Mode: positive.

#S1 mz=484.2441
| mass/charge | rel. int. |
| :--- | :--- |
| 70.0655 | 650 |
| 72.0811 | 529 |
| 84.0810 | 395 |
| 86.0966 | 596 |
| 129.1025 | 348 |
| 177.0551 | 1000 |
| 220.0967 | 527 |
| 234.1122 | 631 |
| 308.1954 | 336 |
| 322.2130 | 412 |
The ion is C26H34N3O6+. Estimated probability 1.00. Retention 167 s.
Peak assignments: 70.0655 C4H8N+; 72.0811 C4H10N+; 84.0810 C5H10N+; 86.0966 C5H12N+; 129.1025 C6H13N2O+; 177.0551 C10H9O3+; 220.0967 C12H14NO3+; 234.1122 C13H16NO3+; 322.2130 C17H28N3O3+

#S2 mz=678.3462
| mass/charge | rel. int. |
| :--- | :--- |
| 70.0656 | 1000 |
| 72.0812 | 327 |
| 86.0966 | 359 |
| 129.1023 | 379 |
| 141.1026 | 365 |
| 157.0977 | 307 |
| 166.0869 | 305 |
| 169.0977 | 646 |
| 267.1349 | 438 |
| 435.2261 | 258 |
C31H48N7O10+; most likely C31H47N7O10 as [M+H]+. No structure assigned. Estimated probability 0.91. Retention 164 s.
Peak assignments: 70.0656 C4H8N+; 72.0812 C4H10N+; 86.0966 C5H12N+; 129.1023 C6H13N2O+; 141.1026 C7H13N2O+; 157.0977 C7H13N2O2+; 166.0869 C9H12NO2+; 169.0977 C8H13N2O2+
Chance of each structure for C31H47N7O10 [M+H]+: CC(NC(=O)C1CCCN1C(=O)C(CO)NC(=O)C(NC(=O)CN)C(C)C)C(=O)NC(C(=O)NC(Cc1ccccc1)C(=O)O)C(C)O (in silico): 0.18; something else: 0.82

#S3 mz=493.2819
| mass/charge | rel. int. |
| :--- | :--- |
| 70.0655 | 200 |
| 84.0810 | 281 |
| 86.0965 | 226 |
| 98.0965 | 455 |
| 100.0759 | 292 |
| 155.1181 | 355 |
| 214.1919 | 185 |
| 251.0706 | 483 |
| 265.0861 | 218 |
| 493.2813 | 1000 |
C28H37N4O4+; most likely C28H36N4O4 as [M+H]+. No structure assigned. Estimated probability 0.95. Retention 141 s.
Peak assignments: 70.0655 C4H8N+; 84.0810 C5H10N+; 86.0965 C5H12N+; 98.0965 C6H12N+; 100.0759 C5H10NO+; 155.1181 C8H15N2O+; 214.1919 C11H24N3O+; 251.0706 C16H11O3+; 265.0861 C17H13O3+; 493.2813 C28H37N4O4+ (precursor)
Chance of each structure for C28H36N4O4 [M+H]+: O=C1C2c3cc(ccc3OC2c2ccc(O)cc2)C2CC(O)=NCCCN1CCCCNCCCN2: 0.28; O=C1CC2NCCCNCCCCN(CCCN1)C(=O)C=Cc1ccc(O)c(c1)Oc1ccc2cc1: 0.17; O=C1CC2NCCCCNCCCN(CCCN1)C(=O)C1c3cc2ccc3OC1c1ccc(O)cc1: 0.05; O=C1CC2NCCCNCCCCN(CCCN1)C(=O)C1c3c(cccc32)OC1c1ccc(O)cc1: 0.04; something else: 0.46

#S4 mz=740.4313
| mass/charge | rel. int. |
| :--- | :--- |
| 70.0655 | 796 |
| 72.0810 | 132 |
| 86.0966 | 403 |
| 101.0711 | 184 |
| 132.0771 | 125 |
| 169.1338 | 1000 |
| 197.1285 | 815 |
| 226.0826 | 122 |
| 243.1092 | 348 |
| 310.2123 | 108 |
C33H58N9O10+; most likely C33H57N9O10 as [M+H]+. No structure assigned. Estimated probability 0.95. Retention 150 s.
Peak assignments: 70.0655 C4H8N+; 72.0810 C4H10N+; 86.0966 C5H12N+; 101.0711 C4H9N2O+; 132.0771 C4H10N3O2+; 169.1338 C9H17N2O+; 197.1285 C10H17N2O2+; 226.0826 C9H12N3O4+; 243.1092 C9H15N4O4+; 310.2123 C16H28N3O3+

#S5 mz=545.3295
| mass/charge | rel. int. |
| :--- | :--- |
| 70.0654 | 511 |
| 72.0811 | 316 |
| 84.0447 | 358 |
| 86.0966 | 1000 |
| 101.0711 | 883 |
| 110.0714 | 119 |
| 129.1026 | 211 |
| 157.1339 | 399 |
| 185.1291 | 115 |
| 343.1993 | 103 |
C24H45N6O8+; most likely C24H44N6O8 as [M+H]+. No structure assigned. Estimated probability 0.98. Retention 153 s.
Peak assignments: 70.0654 C4H8N+; 72.0811 C4H10N+; 84.0447 C4H6NO+; 86.0966 C5H12N+; 101.0711 C4H9N2O+; 110.0714 C5H8N3+; 129.1026 C6H13N2O+; 157.1339 C8H17N2O+; 185.1291 C9H17N2O2+

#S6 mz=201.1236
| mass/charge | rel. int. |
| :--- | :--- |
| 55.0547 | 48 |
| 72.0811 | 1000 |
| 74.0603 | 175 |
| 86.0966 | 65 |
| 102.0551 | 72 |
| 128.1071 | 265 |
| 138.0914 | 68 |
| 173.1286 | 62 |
Level 3: related to the [M+H]+ ion of ValylIsoleucine, CCC(C)C(NC(=O)C(N)C(C)C)C(=O)O, with -C2H6 (-30.0470 Da). So [M+H]+ of C9H16N2O3. The scaffold is a hypothesis. Retention 135 s.
Peak assignments: 55.0547 C4H7+; 72.0811 C4H10N+; 74.0603 C3H8NO+; 86.0966 C5H12N+; 102.0551 C4H8NO2+ (loss of C5H9NO)

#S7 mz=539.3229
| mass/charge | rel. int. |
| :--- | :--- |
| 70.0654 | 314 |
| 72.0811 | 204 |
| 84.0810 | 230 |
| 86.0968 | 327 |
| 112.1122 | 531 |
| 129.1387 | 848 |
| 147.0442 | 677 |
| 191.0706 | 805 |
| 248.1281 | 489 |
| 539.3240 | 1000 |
C30H43N4O5+; most likely C30H42N4O5 as [M+H]+. No structure assigned. Estimated probability 0.93. Retention 157 s.
Peak assignments: 70.0654 C4H8N+; 72.0811 C4H10N+; 84.0810 C5H10N+; 86.0968 C5H12N+; 112.1122 C7H14N+; 129.1387 C7H17N2+; 147.0442 C9H7O2+; 191.0706 C11H11O3+; 248.1281 C14H18NO3+; 539.3240 C30H43N4O5+ (precursor)

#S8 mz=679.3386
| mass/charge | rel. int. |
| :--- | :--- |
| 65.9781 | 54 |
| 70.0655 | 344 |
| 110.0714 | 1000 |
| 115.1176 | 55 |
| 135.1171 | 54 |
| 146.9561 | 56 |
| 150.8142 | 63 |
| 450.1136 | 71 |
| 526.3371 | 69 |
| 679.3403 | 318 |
C28H48N8NaO10+; most likely C28H48N8O10 as [M+Na]+. No structure assigned. Likely class: Polypeptides. This ion alone may not settle the call. Estimated probability 0.91. Retention 134 s.
Peak assignments: 70.0655 C4H8N+; 110.0714 C5H8N3+; 135.1171 C10H15+; 450.1136 C17H21N3NaO10+; 679.3403 C28H48N8NaO10+ (precursor)

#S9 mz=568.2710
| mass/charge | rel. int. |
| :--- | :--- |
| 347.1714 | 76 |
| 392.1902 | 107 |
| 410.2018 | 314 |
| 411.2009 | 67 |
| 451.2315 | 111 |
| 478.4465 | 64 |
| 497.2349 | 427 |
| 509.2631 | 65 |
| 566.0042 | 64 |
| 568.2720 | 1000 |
C22H39N7NaO9+; most likely C22H39N7O9 as [M+Na]+. No structure assigned. This ion alone may not settle the call. Estimated probability 0.91. Retention 33 s.
Peak assignments: 451.2315 C20H31N6O6+; 568.2720 C22H39N7NaO9+ (precursor)

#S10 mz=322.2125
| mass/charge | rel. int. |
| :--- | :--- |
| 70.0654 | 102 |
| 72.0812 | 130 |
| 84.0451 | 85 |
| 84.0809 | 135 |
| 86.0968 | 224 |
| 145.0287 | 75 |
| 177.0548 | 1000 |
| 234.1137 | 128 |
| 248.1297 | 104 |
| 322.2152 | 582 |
No annotation. Retention 38 s.

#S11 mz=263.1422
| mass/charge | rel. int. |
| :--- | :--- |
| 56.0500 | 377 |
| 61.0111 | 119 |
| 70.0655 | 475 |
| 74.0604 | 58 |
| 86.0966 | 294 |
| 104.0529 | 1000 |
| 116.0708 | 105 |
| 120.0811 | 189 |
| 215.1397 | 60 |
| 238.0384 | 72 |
C11H23N2O3S+; most likely C11H22N2O3S as [M+H]+. No structure assigned. Estimated probability 0.97. Retention 86 s.
Peak assignments: 56.0500 C3H6N+; 61.0111 C2H5S+; 70.0655 C4H8N+; 74.0604 C3H8NO+; 86.0966 C5H12N+; 104.0529 C4H10NS+; 116.0708 C5H10NO2+; 120.0811 C8H10N+; 215.1397 C10H19N2O3+ (loss of CH4S)
Chance of each structure for C11H22N2O3S [M+H]+: methionylisoleucine, CCC(C)C(NC(=O)C(N)CCSC)C(=O)O: 0.42; something else: 0.58

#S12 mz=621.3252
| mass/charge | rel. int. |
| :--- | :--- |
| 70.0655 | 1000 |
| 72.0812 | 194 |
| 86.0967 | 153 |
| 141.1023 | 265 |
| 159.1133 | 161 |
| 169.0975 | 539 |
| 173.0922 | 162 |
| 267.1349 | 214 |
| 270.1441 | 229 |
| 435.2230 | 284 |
C29H45N6O9+; most likely C29H44N6O9 as [M+H]+. No structure assigned. Likely class: Polypeptides. Estimated probability 0.94. Retention 157 s.
Peak assignments: 70.0655 C4H8N+; 72.0812 C4H10N+; 86.0967 C5H12N+; 141.1023 C7H13N2O+; 159.1133 C7H15N2O2+; 169.0975 C8H13N2O2+; 173.0922 C7H13N2O3+; 435.2230 C21H31N4O6+
Chance of each structure for C29H44N6O9 [M+H]+: CC(NC(=O)C1CCCN1C(=O)C(CO)NC(=O)C(N)C(C)C)C(=O)NC(C(=O)NC(Cc1ccccc1)C(=O)O)C(C)O (in silico): 0.12; something else: 0.88

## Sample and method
Organism: Mus musculus
Instrument: Q Exactive
Preparation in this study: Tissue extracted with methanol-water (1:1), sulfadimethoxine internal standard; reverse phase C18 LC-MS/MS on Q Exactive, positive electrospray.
Extract: methanol-water (1:1)
Material: stomach
Method: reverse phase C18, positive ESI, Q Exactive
Study: ABX 3D Mouse Plates 1-16
Repository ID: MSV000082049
